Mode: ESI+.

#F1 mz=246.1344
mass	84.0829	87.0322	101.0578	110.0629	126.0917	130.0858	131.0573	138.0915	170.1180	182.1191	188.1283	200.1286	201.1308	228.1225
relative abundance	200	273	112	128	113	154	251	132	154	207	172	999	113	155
assignment	-	-	-	-	C7H12NO+ (loss of C4H8O4)	C6H12NO2+ (loss of C5H8O3)	-	C8H12NO+ (loss of C3H8O4)	C9H16NO2+ (loss of C2H4O3)	C10H16NO2+ (loss of CH2O2 + H2O)	C9H18NO3+ (loss of C2H2O2)	C10H18NO3+ (loss of CH2O2)	-	-
-> Composition C11H20NO5+; not identified further. Estimated probability 0.96. Eluted at 0.4 min.

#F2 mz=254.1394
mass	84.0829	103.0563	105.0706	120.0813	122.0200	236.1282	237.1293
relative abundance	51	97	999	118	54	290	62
assignment	-	-	C8H9+ (loss of C5H11NO4)	C8H10N+ (loss of C5H10O4)	-	C13H18NO3+ (loss of H2O)	-
-> Ion C13H20NO4+, likely [M+H]+ of C13H19NO4; structure open. Estimated probability 0.94. Eluted at 1.0 min.

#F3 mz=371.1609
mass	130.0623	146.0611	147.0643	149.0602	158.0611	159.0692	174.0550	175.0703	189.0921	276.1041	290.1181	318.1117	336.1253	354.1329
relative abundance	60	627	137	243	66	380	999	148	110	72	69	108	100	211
assignment	-	C9H8NO+	-	C9H9O2+	C10H8NO+	C10H9NO+•	C10H8NO2+ (loss of C10H15NO3)	-	C12H13O2+ (loss of C8H10N2O3)	C18H14NO2+ (loss of C2H9NO3)	C19H16NO2+ (loss of CH7NO3)	-	C20H18NO4+ (loss of H2O + NH3)	-
-> Composition C20H23N2O5+; not identified further. Estimated probability 0.90. Eluted at 3.2 min.

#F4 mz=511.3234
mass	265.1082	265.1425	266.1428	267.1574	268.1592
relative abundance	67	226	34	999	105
assignment	C14H17O5+	C13H22NaO4+	-	C13H24NaO4+	-
-> Composition C26H48NaO8+; not identified further. Estimated probability 0.98. Eluted at 3.3 min.

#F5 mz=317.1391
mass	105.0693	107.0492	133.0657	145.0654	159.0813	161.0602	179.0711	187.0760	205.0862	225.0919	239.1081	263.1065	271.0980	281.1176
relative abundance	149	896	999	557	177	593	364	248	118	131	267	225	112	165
assignment	-	C7H7O+	C9H9O+ (loss of C9H12O4)	C10H9O+ (loss of C8H12O4)	C11H11O+ (loss of C7H10O4)	C10H9O2+ (loss of C8H12O3)	C10H11O3+ (loss of C8H10O2)	C12H11O2+ (loss of C6H10O3)	C12H13O3+ (loss of C6H8O2)	C15H13O2+ (loss of C3H8O3)	C16H15O2+ (loss of C2H6O3)	C18H15O2+ (loss of 3 H2O)	C16H15O4+ (loss of C2H6O)	C18H17O3+ (loss of 2 H2O)
-> Ion C18H21O5+, likely [M+H]+ of C18H20O5; structure open. Estimated probability 0.94. Eluted at 3.6 min.

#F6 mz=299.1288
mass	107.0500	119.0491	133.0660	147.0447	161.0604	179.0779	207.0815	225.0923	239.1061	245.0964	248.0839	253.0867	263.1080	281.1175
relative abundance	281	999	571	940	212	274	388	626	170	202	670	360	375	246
assignment	C7H7O+ (loss of C11H12O3)	C8H7O+ (loss of C10H12O3)	C9H9O+ (loss of C9H10O3)	C9H7O2+ (loss of C9H12O2)	C10H9O2+ (loss of C8H10O2)	-	C15H11O+ (loss of C3H8O3)	C15H13O2+ (loss of C3H6O2)	-	C18H13O+ (loss of 3 H2O)	C17H12O2+•	C16H13O3+ (loss of C2H6O)	C18H15O2+ (loss of 2 H2O)	C18H17O3+ (loss of H2O)
-> Ion C18H19O4+, likely [M+H]+ of C18H18O4; structure open. Estimated probability 0.75. Eluted at 3.7 min.

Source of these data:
Organism: Ceratotherium simum simum
Instrument: maXis
Preparation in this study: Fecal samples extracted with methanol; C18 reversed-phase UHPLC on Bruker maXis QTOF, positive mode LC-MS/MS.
This injection: material: feces; method: C18 UHPLC, Bruker maXis QTOF, positive mode; extract: methanol
Study: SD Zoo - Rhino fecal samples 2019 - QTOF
